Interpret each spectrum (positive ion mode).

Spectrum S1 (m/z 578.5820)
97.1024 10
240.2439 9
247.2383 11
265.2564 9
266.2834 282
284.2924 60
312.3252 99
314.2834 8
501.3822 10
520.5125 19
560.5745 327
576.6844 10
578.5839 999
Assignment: Composition C38H76NO2+; not identified further. Estimated probability 1.00. tR 491 s.
Annotated peaks: 266.2834 = C18H36N+; 312.3252 = C20H42NO+; 520.5125 = C34H66NO2+; 560.5745 = C38H74NO+; 578.5839 = precursor
Possible structures for C38H75NO2 [M+H]+ (probability): 0.30 N-[(E,2S,3R)-3-hydroxyoctadec-4-en-2-yl]icosanamide, CCCCCCCCCCCCCC=CC(O)C(C)NC(=O)CCCCCCCCCCCCCCCCCCC; 0.05 N-[(E,2R)-1-hydroxyoctadec-4-en-2-yl]icosanamide, CCCCCCCCCCCCCC=CCC(CO)NC(=O)CCCCCCCCCCCCCCCCCCC; 0.65 none of these

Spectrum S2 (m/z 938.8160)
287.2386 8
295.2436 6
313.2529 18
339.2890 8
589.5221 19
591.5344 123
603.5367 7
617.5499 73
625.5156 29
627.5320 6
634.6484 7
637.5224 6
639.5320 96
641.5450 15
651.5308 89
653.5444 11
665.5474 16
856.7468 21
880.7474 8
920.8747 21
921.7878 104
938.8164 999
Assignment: [M+NH4]+ of TG 57:6, C60H104O6 (rule-based lipid annotation). Only the total of carbons and double bonds is known. tR 633 s.
Annotated peaks: 287.2386 = C20H31O+; 295.2436 = C22H31+; 313.2529 = C22H33O+; 339.2890 = C21H39O3+; 591.5344 = C38H71O4+; 603.5367 = C39H71O4+; 617.5499 = C40H73O4+; 625.5156 = C41H69O4+; 627.5320 = C41H71O4+; 634.6484 = C42H84NO2+; 637.5224 = C42H69O4+; 639.5320 = C42H71O4+; 651.5308 = C43H71O4+; 665.5474 = C44H73O4+; 856.7468 = C55H100O6+•; 921.7878 = C60H105O6+; 938.8164 = precursor

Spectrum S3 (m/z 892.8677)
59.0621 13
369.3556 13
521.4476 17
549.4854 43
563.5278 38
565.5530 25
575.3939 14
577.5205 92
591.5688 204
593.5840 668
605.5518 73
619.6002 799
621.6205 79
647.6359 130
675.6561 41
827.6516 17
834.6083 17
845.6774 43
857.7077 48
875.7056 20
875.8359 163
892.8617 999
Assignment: Formula only (level 4): ion C57H114NO5+; adduct uncertain. tR 691 s.
Annotated peaks: 591.5688 = C39H75O3+; 593.5840 = C39H77O3+; 619.6002 = C41H79O3+; 621.6205 = C41H81O3+; 647.6359 = C43H83O3+; 892.8617 = precursor

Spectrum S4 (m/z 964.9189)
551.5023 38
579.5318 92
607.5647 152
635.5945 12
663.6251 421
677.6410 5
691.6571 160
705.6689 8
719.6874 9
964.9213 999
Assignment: Ion C61H122NO6+, likely [M+NH4]+ of C61H118O6; structure open. Likely class: Glycerolipids. Estimated probability 1.00. tR 715 s.
Annotated peaks: 551.5023 = C35H67O4+; 579.5318 = C37H71O4+; 607.5647 = C39H75O4+; 663.6251 = C43H83O4+; 691.6571 = C45H87O4+; 964.9213 = precursor

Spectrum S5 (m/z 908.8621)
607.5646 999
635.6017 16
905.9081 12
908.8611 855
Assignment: Ion C57H114NO6+, likely [M+NH4]+ of C57H110O6; structure open. Likely class: Glycerolipids. Estimated probability 0.91. tR 869 s.
Annotated peaks: 607.5646 = C39H75O4+; 908.8611 = precursor

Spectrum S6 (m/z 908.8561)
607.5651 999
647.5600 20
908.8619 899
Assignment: Ion C57H114NO6+, likely [M+NH4]+ of C57H110O6; structure open. Likely class: Glycerolipids. Estimated probability 1.00. tR 996 s.
Annotated peaks: 607.5651 = C39H75O4+; 908.8619 = precursor

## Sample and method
Source: Homo sapiens
Study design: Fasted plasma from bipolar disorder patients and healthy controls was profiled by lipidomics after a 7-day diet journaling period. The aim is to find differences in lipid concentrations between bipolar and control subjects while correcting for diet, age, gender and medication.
Method: positive mode QTOF
Material: fasted plasma
Clinical group: healthy control
Study: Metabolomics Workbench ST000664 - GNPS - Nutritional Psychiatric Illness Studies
